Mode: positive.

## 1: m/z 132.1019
**tall** 132.1018 [C6H14NO2+ precursor]
**medium** 59.0734, 58.0656 [C3H8N+ (C3H6O2 lost)]
**short** 90.0549 [C3H8NO2+ (C3H6 lost)], 73.0286 [C3H5O2+ (C3H9N lost)], 60.0812 [C3H10N+ (C3H4O2 lost)]
Annotation: Composition C6H14NO2+; not identified further. Observed at 0.3 min.

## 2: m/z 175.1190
**tall** 175.1190 [C6H15N4O2+ precursor], 116.0706 [C5H10NO2+ (piece *CCCC(N)C(=O)O)], 70.0655 [C4H8N+], 60.0561
**medium** 158.0925 [C6H12N3O2+ (NH3 lost)], 130.0974 [C5H12N3O+ (CH3NO lost)], 72.0811 [C4H10N+]
**short** 157.1087 [C6H13N4O+ (H2O lost)], 115.0866 [C5H11N2O+ (CH4N2O lost)], 112.0869 [C5H10N3+ (CH5NO2 lost)]
Annotation: [M+H]+ of Arginine (C6H14N4O2); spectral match. NC(N)=NCCCC(N)C(=O)O. Observed at 0.3 min.

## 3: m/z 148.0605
**tall** 84.0445 [C4H6NO+ (CH2O2 + H2O lost)]
**medium** 130.0498 [C5H8NO3+ (H2O lost)], 102.0550 [C4H8NO2+ (CH2O2 lost)], 85.0649
**short** 148.0604 [C5H10NO4+ precursor], 120.0113, 102.0913, 74.0061, 56.0500 [C3H6N+ (C2H4O4 lost)]
Annotation: C5H9NO4, seen as [M+H]+. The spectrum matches glutamic acid, NC(CCC(=O)O)C(=O)O (MSI level 2). Observed at 0.3 min.

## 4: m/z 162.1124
**tall** 162.1124 [C7H16NO3+ precursor]
**medium** 103.0389 [C4H7O3+ (C3H9N lost)], 60.0812 [C3H10N+]
**short** 102.0913 [C5H12NO+ (C2H4O2 lost)], 100.0243, 85.0285 [C4H5O2+ (C3H11NO lost)], 82.0139
Annotation: Composition C7H16NO3+; not identified further. Observed at 0.3 min.

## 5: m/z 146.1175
**tall** 146.1175 [C7H16NO2+ precursor], 87.0441 [C4H7O2+ (C3H9N lost)]
**medium** 60.0812 [C3H10N+ (C4H6O2 lost)]
**short** 86.0966, 86.0602
Annotation: Composition C7H16NO2+; not identified further. Observed at 0.3 min.

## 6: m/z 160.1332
**tall** 160.1332 [C8H18NO2+ precursor]
**medium** 101.0597 [C5H9O2+ (C3H9N lost)], 60.0812 [C3H10N+]
**short** 114.0743, 83.0492 [C5H7O+ (C3H11NO lost)], 59.0496, 55.0547 [C4H7+]
Annotation: Composition C8H18NO2+; not identified further. Observed at 0.3 min.

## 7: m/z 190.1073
**tall** 190.1073 [C8H16NO4+ precursor], 60.0812 [C3H10N+]
**medium** 131.0339 [C5H7O4+ (C3H9N lost)], 85.0285 [C4H5O2+]
**short** 144.1383, 144.1021 [C7H14NO2+ (CH2O2 lost)], 126.0913 [C7H12NO+ (CH2O2 + H2O lost)], 101.0597 [C5H9O2+ (C3H7NO2 lost)], 59.0734, 58.0656 [C3H8N+]
Annotation: Composition C8H16NO4+; not identified further. Observed at 0.4 min.

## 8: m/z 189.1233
**tall** 130.0499 [C5H8NO3+ (C3H9N lost)], 112.0757 [C6H10NO+ (C2H7NO2 lost)]
**medium** 189.1226 [C8H17N2O3+ precursor], 172.0968 [C8H14NO3+ (NH3 lost)], 129.1021 [C6H13N2O+ (C2H4O2 lost)], 126.0913 [C7H12NO+ (CH5NO2 lost)], 84.0809 [C5H10N+], 72.0811 [C4H10N+], 70.0654 [C4H8N+], 60.0812 [C3H10N+]
Annotation: Composition C8H17N2O3+; not identified further. Observed at 0.4 min.

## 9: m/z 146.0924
**tall** 87.0441 [C4H7O2+ (CH5N3 lost)]
**medium** 146.0927 [C5H12N3O2+ precursor], 60.0812 [C3H10N+ (C2H2N2O2 lost)]
**short** 128.0495, 101.0597, 86.0965, 86.0601 [C4H8NO+ (CH4N2O lost)]
Annotation: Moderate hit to 4-guanidinobutanoic acid, NC(N)=NCCCC(=O)O; C5H11N3O2 as [M+H]+. The formula is firmer than the structure. Observed at 0.4 min.

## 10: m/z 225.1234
**tall** 225.1233 [C11H17N2O3+ precursor]
**medium** 207.1128 [C11H15N2O2+ (H2O lost)]
**short** 207.0766, 189.1023 [C11H13N2O+ (2 H2O lost)], 179.1178 [C10H15N2O+ (CH2O2 lost)], 179.0812 [C9H11N2O2+ (C2H6O lost)], 174.9760, 165.1024 [C9H13N2O+ (C2H4O2 lost)], 161.1061, 70.0655 [C4H8N+]
Annotation: Likely formula C11H16N2O3 ([M+H]+, ion C11H17N2O3+). Observed at 0.4 min.
Structure candidates for C11H16N2O3 [M+H]+, most likely first: Cc1nc2n(c(=O)c1CCO)CCCC2O 0.25; other 0.75

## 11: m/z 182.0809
**tall** 182.0839, 136.0757 [C8H10NO+ (CH2O2 lost)]
**medium** 165.0546 [C9H9O3+ (NH3 lost)], 147.0440 [C9H7O2+ (H2O + NH3 lost)], 123.0440 [C7H7O2+ (C2H5NO lost)], 119.0491 [C8H7O+ (CH5NO2 lost)], 102.0219
**short** 164.0702, 159.0128, 91.0543 [C7H7+ (C2H5NO3 lost)]
Annotation: Level 2: Tyrosine | C9H11NO3 | [M+H]+ | NC(Cc1ccc(O)cc1)C(=O)O. Observed at 0.4 min.

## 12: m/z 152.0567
**tall** 152.0567 [C5H6N5O+ precursor]
**short** 135.0300 [C5H3N4O+ (NH3 lost)], 134.0600, 128.0453, 124.0756, 110.0349 [C4H4N3O+ (CH2N2 lost)], 109.0509 [C4H5N4+ (HNCO lost)]
Annotation: Composition C5H6N5O+; not identified further. Observed at 0.4 min.

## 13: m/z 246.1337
**tall** 228.1229 [C11H18NO4+ (H2O lost)], 200.1280 [C10H18NO3+ (CH2O2 lost)]
**medium** 246.1336 [C11H20NO5+ precursor], 218.1385 [C10H20NO4+ (CO lost)], 182.1175 [C10H16NO2+ (CH2O2 + H2O lost)], 131.0576, 87.0315, 86.0965 [C5H12N+]
**short** 210.1125 [C11H16NO3+ (2 H2O lost)], 164.1071 [C10H14NO+ (CH6O4 lost)]
Annotation: Composition C11H20NO5+; not identified further. Class: Carboxylic acids and derivatives. Observed at 0.4 min.

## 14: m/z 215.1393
**tall** 116.0706 [C5H10NO2+ (piece *N1CCCC1C(=O)O)], 72.0811 [C4H10N+ valine immonium], 70.0654 [C4H8N+ pyrrolinium (proline/pyrrolidine immonium)]
**medium** 215.1390 [C10H19N2O3+ precursor], 197.1284
**short** 167.1177
Annotation: Putatively Valylproline (C10H18N2O3, [M+H]+): CC(C)C(N)C(=O)N1CCCC1C(=O)O. Observed at 0.5 min.

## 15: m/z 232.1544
**tall** 232.1545 [C11H22NO4+ precursor], 85.0285 [C4H5O2+]
**medium** 214.1434 [C11H20NO3+ (H2O lost)], 176.0917 [C7H14NO4+ (C4H8 lost)], 173.0810 [C8H13O4+ (C3H9N lost)]
**short** 187.0867, 160.0760, 159.0914, 100.1120 [C6H14N+], 60.0812 [C3H10N+]
Annotation: acylcarnitine; CAR 4:0; C11H21NO4; [M+H]+. Branching and the place of the chain on the backbone are not determined. Observed at 0.5 min.

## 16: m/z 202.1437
**tall** 202.1437 [C10H20NO3+ precursor]
**medium** 184.1328 [C10H18NO2+ (H2O lost)], 146.0811 [C6H12NO3+ (C4H8 lost)], 128.0703 [C6H10NO2+ (C4H10O lost)]
**short** 142.1227 [C8H16NO+ (C2H4O2 lost)], 142.0866 [C7H12NO2+ (C3H8O lost)], 102.0914 [C5H12NO+], 86.0966 [C5H12N+], 86.0602 [C4H8NO+], 72.0447 [C3H6NO+]
Annotation: Composition C10H20NO3+; not identified further. Observed at 0.5 min.

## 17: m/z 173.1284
**tall** 173.1285 [C8H17N2O2+ precursor], 114.0913 [C6H12NO+ (C2H5NO lost)]
**medium** 156.1023 [C8H14NO2+ (NH3 lost)], 155.1178 [C8H15N2O+ (H2O lost)], 138.0913 [C8H12NO+ (H2O + NH3 lost)], 131.1179 [C6H15N2O+ (C2H2O lost)], 128.1069 [C7H14NO+ (CH3NO lost)], 110.0966 [C7H12N+ (CH5NO2 lost)], 86.0965 [C5H12N+ (C3H5NO2 lost)], 56.9653
Annotation: Likely formula C8H16N2O2 ([M+H]+, ion C8H17N2O2+). Observed at 0.5 min.

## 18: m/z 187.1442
**tall** 145.1336 [C7H17N2O+ (C2H2O lost)], 128.1070 [C7H14NO+ (piece *CCCCCNC(C)=O)], 86.0966 [C5H12N+]
**medium** 187.1443 [C9H19N2O2+ precursor], 72.0447 [C3H6NO+]
**short** 160.0759, 142.1227, 131.1183, 114.0908, 70.0654
Annotation: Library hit: N-(5-acetamidopentyl)acetamide; C9H18N2O2; [M+H]+; CC(=O)NCCCCCNC(C)=O. Observed at 0.6 min.

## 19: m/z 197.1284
**tall** 197.1285 [C10H17N2O2+ precursor], 179.1180 [C10H15N2O+ (H2O lost)]
**medium** 151.1230 [C9H15N2+ (CH2O2 lost)]
**short** 179.0826, 172.9429, 165.0655, 137.1071, 106.0439, 86.0966, 84.0445 [C4H6NO+]
Annotation: Likely formula C10H16N2O2 ([M+H]+, ion C10H17N2O2+). Observed at 0.6 min.

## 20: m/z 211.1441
**tall** 211.1444 [C11H19N2O2+ precursor]
**medium** 193.1336 [C11H17N2O+ (H2O lost)], 181.1335 [C10H17N2O+ (CH2O lost)]
**short** 183.0761, 165.1389 [C10H17N2+ (CH2O2 lost)], 152.1311, 152.0704 [C8H10NO2+ (C3H9N lost)], 151.1228 [C9H15N2+ (C2H4O2 lost)], 120.0808 [C8H10N+ (C3H9NO2 lost)], 70.0654 [C4H8N+]
Annotation: Composition C11H19N2O2+; not identified further. Observed at 0.6 min.

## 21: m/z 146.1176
**tall** 100.1121 [C6H14N+ (CH2O2 lost)]
**medium** 146.1176 [C7H16NO2+ precursor], 128.0495, 118.0652, 87.0440 [C4H7O2+ (C3H9N lost)], 86.0965 [C5H12N+ (C2H4O2 lost)]
**short** 91.0543, 83.0858 [C6H11+ (CH5NO2 lost)], 60.0812 [C3H10N+ (C4H6O2 lost)], 55.0547 [C4H7+ (C3H9NO2 lost)]
Annotation: Composition C7H16NO2+; not identified further. Class: Carboxylic acids and derivatives. Observed at 0.7 min.

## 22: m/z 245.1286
**tall** 245.1283 [C14H17N2O2+ precursor], 228.1017 [C14H14NO2+ (NH3 lost)], 182.0964 [C13H12N+ (CH5NO2 lost)], 156.0809 [C11H10N+ (C3H7NO2 lost)]
**medium** 199.1227 [C13H15N2+ (CH2O2 lost)], 184.1118 [C13H14N+ (CH3NO2 lost)], 158.0598 [C10H8NO+ (C4H9NO lost)]
**short** 227.1181 [C14H15N2O+ (H2O lost)], 170.0959 [C12H12N+ (C2H5NO2 lost)], 70.0654 [C4H8N+]
Annotation: Likely formula C14H16N2O2 ([M+H]+, ion C14H17N2O2+). Observed at 0.8 min.
Structure candidates for C14H16N2O2 [M+H]+, most likely first: 6-(1H-indol-3-yl)piperidine-2-carboxylic acid, O=C(O)C1CCCC(c2c[nH]c3ccccc23)N1 0.44; 6-(1H-indol-2-yl)piperidine-2-carboxylic acid, O=C(O)C1CCCC(c2cc3ccccc3[nH]2)N1 0.07; 2-amino-2-[1-(1H-indol-3-ylmethyl)cyclopropyl]acetic acid, NC(C(=O)O)C1(Cc2c[nH]c3ccccc23)CC1 0.07; other 0.42

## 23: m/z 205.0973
**tall** 188.0705 [C11H10NO2+ (NH3 lost)], 146.0600 [C9H8NO+ (C2H5NO lost)]
**medium** 205.0969 [C11H13N2O2+ precursor], 159.0918 [C10H11N2+ (CH2O2 lost)], 144.0810 [C10H10N+ (CH3NO2 lost)]
**short** 187.0863, 177.1020, 160.0757 [C10H10NO+ (CH3NO lost)], 132.0806 [C9H10N+ (C2H3NO2 lost)], 118.0653 [C8H8N+ (C3H5NO2 lost)]
Annotation: Putatively Tryptophan (C11H12N2O2, [M+H]+): NC(Cc1c[nH]c2ccccc12)C(=O)O Alternative with the same formula: O=C(O)CNCc1c[nH]c2ccccc12. Observed at 0.8 min.

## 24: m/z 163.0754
**tall** 105.0335 [C7H5O+ (C3H6O lost)]
**medium** 163.0753 [C10H11O2+ precursor]
**short** 139.9820
Annotation: Likely formula C10H10O2 ([M+H]+, ion C10H11O2+). Observed at 0.9 min.
Structure candidates for C10H10O2 [M+H]+, most likely first: Benzoylacetone, CC(=O)CC(=O)c1ccccc1 0.30; Allyl benzoate, C=CCOC(=O)c1ccccc1 0.19; 1-(7-methoxycyclohepta-1,3,4,6-tetraen-1-yl)ethanone, COC1=CC=C=CC=C1C(C)=O 0.06; other 0.45

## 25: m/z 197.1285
**tall** 197.1285 [C10H17N2O2+ precursor], 179.1179 [C10H15N2O+ (H2O lost)]
**medium** 151.1229 [C9H15N2+ (CH2O2 lost)]
**short** 176.9510, 137.1073 [C8H13N2+ (C2H4O2 lost)], 95.0600, 70.0655
Annotation: Likely formula C10H16N2O2 ([M+H]+, ion C10H17N2O2+). Observed at 1.0 min.
Structure candidates for C10H16N2O2 [M+H]+, most likely first: 7-(1H-imidazol-5-yl)heptanoic acid, O=C(O)CCCCCCc1cnc[nH]1 0.34; 7-(1H-imidazol-2-yl)heptanoic acid, O=C(O)CCCCCCc1ncc[nH]1 0.04; other 0.62

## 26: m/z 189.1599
**tall** 147.0636, 130.1227 [C7H16NO+ (C2H5NO lost)]
**medium** 189.1600 [C9H21N2O2+ precursor], 172.1338 [C9H18NO2+ (NH3 lost)], 154.1227 [C9H16NO+ (H2O + NH3 lost)], 146.0603, 119.0686, 112.1122 [C7H14N+ (C2H7NO2 lost)], 95.0856 [C7H11+ (C2H10N2O2 lost)]
**short** 145.0844
Annotation: Composition C9H21N2O2+; not identified further. Observed at 1.0 min.

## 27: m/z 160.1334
**tall** 100.1122 [C6H14N+ (C2H4O2 lost)]
**medium** 160.1333 [C8H18NO2+ precursor], 113.9639
**short** 131.9743, 72.9375, 55.0548
Annotation: Composition C8H18NO2+; not identified further. Observed at 1.6 min.

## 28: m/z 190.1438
**tall** 130.1227 [C7H16NO+ (C2H4O2 lost)], 112.1121 [C7H14N+ (C2H6O3 lost)]
**medium** 190.1437 [C9H20NO3+ precursor], 172.1333 [C9H18NO2+ (H2O lost)], 154.1228 [C9H16NO+ (2 H2O lost)], 95.0856 [C7H11+ (C2H9NO3 lost)], 88.0394 [C3H6NO2+]
**short** 137.0959 [C9H13O+ (2 H2O + NH3 lost)], 126.1278 [C8H16N+ (CH2O2 + H2O lost)], 109.1010 [C8H13+ (CH7NO3 lost)]
Annotation: Likely formula C9H19NO3 ([M+H]+, ion C9H20NO3+). Observed at 1.6 min.
Structure candidates for C9H19NO3 [M+H]+, most likely first: CCCCCC(O)C(N)CC(=O)O (in silico) 0.19; CCCCC(O)CC(N)CC(=O)O (in silico) 0.03; other 0.78

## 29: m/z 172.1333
**tall** 112.1121 [C7H14N+ (C2H4O2 lost)]
**medium** 172.1333 [C9H18NO2+ precursor], 154.1227 [C9H16NO+ (H2O lost)], 148.9771, 130.9666, 130.1227 [C7H16NO+ (C2H2O lost)], 126.1277 [C8H16N+ (CH2O2 lost)], 95.0855 [C7H11+ (C2H7NO2 lost)]
**short** 125.9612, 70.0654 [C4H8N+]
Annotation: Composition C9H18NO2+; not identified further. Observed at 1.7 min.

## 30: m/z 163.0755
**tall** 105.0336 [C7H5O+ (C3H6O lost)]
**medium** 163.0753 [C10H11O2+ precursor]
**short** 146.0237, 139.9820
Annotation: Likely formula C10H10O2 ([M+H]+, ion C10H11O2+). Observed at 1.7 min.
Structure candidates for C10H10O2 [M+H]+, most likely first: Allyl benzoate, C=CCOC(=O)c1ccccc1 0.33; Benzoylacetone, CC(=O)CC(=O)c1ccccc1 0.17; 1-(7-methoxycyclohepta-1,3,4,6-tetraen-1-yl)ethanone, COC1=CC=C=CC=C1C(C)=O 0.06; other 0.44

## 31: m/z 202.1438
**tall** 156.1385 [C9H18NO+ (CH2O2 lost)]
**medium** 202.1438 [C10H20NO3+ precursor], 184.1332 [C10H18NO2+ (H2O lost)], 166.1229 [C10H16NO+ (2 H2O lost)], 88.0395 [C3H6NO2+]
**short** 142.1228 [C8H16NO+ (C2H4O2 lost)], 138.1283 [C9H16N+ (CH2O2 + H2O lost)], 95.0857 [C7H11+], 67.0548 [C5H7+], 62.0603 [C2H8NO+]
Annotation: Likely formula C10H19NO3 ([M+H]+, ion C10H20NO3+). Observed at 1.9 min.

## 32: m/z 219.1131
**tall** 160.0757 [C10H10NO+ (C2H5NO lost)], 159.0916 [C10H11N2+ (C2H4O2 lost)]
**medium** 219.1113 [C12H15N2O2+ precursor], 201.1023 [C12H13N2O+ (H2O lost)], 177.1022 [C10H13N2O+ (C2H2O lost)]
**short** 190.9532, 132.0806 [C9H10N+ (C3H5NO2 lost)], 84.0446 [C4H6NO+]
Annotation: Likely formula C12H14N2O2 ([M+H]+, ion C12H15N2O2+). Class: Indoles and derivatives. Observed at 2.0 min.
Structure candidates for C12H14N2O2 [M+H]+, most likely first: N-Acetylserotonin, CC(=O)NCCc1c[nH]c2ccc(O)cc12 0.11; 3a-acetoxyl-1,2,3,3a,8,8a-hexahydropyrrolo-[2,3-b]indol, CC(=O)OC12CCNC1Nc1ccccc12 0.03; other 0.86

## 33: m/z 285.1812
**tall** 285.1810 [C14H25N2O4+ precursor]
**medium** 267.1706 [C14H23N2O3+ (H2O lost)], 249.1598 [C14H21N2O2+ (2 H2O lost)]
**short** 237.1583, 219.1495 [C13H19N2O+ (CH6O3 lost)], 177.1391 [C11H17N2+], 124.8305, 85.8818
Annotation: Likely formula C14H24N2O4 ([M+H]+, ion C14H25N2O4+). Observed at 2.1 min.
Structure candidates for C14H24N2O4 [M+H]+, most likely first: CC(C)(C)CCc1cn2c(n1)C(O)C(O)C(O)C2CO 0.16; CCCCCCc1cnc(C(O)C(O)C(O)CO)cn1 (in silico) 0.03; other 0.81

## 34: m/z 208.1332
**tall** 208.1330 [C12H18NO2+ precursor], 190.1225 [C12H16NO+ (H2O lost)]
**medium** 149.0597 [C9H9O2+ (C3H9N lost)]
**short** 162.1277 [C11H16N+ (CH2O2 lost)], 92.0495 [C6H6N+]
Annotation: Composition C12H18NO2+; not identified further. Observed at 2.1 min.

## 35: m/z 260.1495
**tall** 214.1438 [C11H20NO3+ (CH2O2 lost)], 196.1333 [C11H18NO2+ (CH2O2 + H2O lost)]
**medium** 260.1497 [C12H22NO5+ precursor], 224.1281 [C12H18NO3+ (2 H2O lost)], 189.1121 [C9H17O4+ (C3H5NO lost)], 187.1326 [C10H19O3+ (C2H3NO2 lost)], 182.1175 [C10H16NO2+ (C2H6O3 lost)], 125.0960 [C8H13O+], 123.1168 [C9H15+], 74.0240 [C2H4NO2+]
Annotation: Likely formula C12H21NO5 ([M+H]+, ion C12H22NO5+). Observed at 2.2 min.

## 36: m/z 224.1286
**tall** 224.1279 [C12H18NO3+ precursor], 206.1175 [C12H16NO2+ (H2O lost)]
**medium** 188.1063 [C12H14NO+ (2 H2O lost)], 178.1229 [C11H16NO+ (CH2O2 lost)]
**short** 177.1263, 165.0544 [C9H9O3+ (C3H9N lost)], 137.8384, 122.0599 [C7H8NO+], 121.0643 [C8H9O+], 93.0698 [C7H9+]
Annotation: Composition C12H18NO3+; not identified further. Observed at 2.2 min.

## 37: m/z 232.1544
**tall** 172.1331 [C9H18NO2+ (C2H4O2 lost)]
**medium** 232.1542 [C11H22NO4+ precursor], 154.1227 [C9H16NO+ (C2H6O3 lost)]
**short** 196.1330 [C11H18NO2+ (2 H2O lost)], 151.1116, 133.1007, 109.1011 [C8H13+]
Annotation: Composition C11H22NO4+; not identified further. Observed at 2.2 min.

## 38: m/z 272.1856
**tall** 272.1858 [C14H26NO4+ precursor], 58.0656 [C3H8N+]
**medium** 123.1167 [C9H15+], 81.0701 [C6H9+]
**short** 259.1429, 238.0822, 217.8999, 209.1260, 140.1426 [C9H18N+], 84.0808 [C5H10N+]
Annotation: Likely formula C14H25NO4 ([M+H]+, ion C14H26NO4+). Class: Fatty Acyls. Observed at 2.2 min.
Structure candidates for C14H25NO4 [M+H]+, most likely first: COC(=O)CCC(=O)OC1CC(C)(C)NC(C)(C)C1 0.25; CC1(C)CC(OC(=O)CCCC(=O)O)CC(C)(C)N1 0.23; CC(CC(=O)OC1CC(C)(C)NC(C)(C)C1)C(=O)O 0.04; other 0.48

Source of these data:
Source given for the study: environmental samples
Acquired on: Q Exactive
Study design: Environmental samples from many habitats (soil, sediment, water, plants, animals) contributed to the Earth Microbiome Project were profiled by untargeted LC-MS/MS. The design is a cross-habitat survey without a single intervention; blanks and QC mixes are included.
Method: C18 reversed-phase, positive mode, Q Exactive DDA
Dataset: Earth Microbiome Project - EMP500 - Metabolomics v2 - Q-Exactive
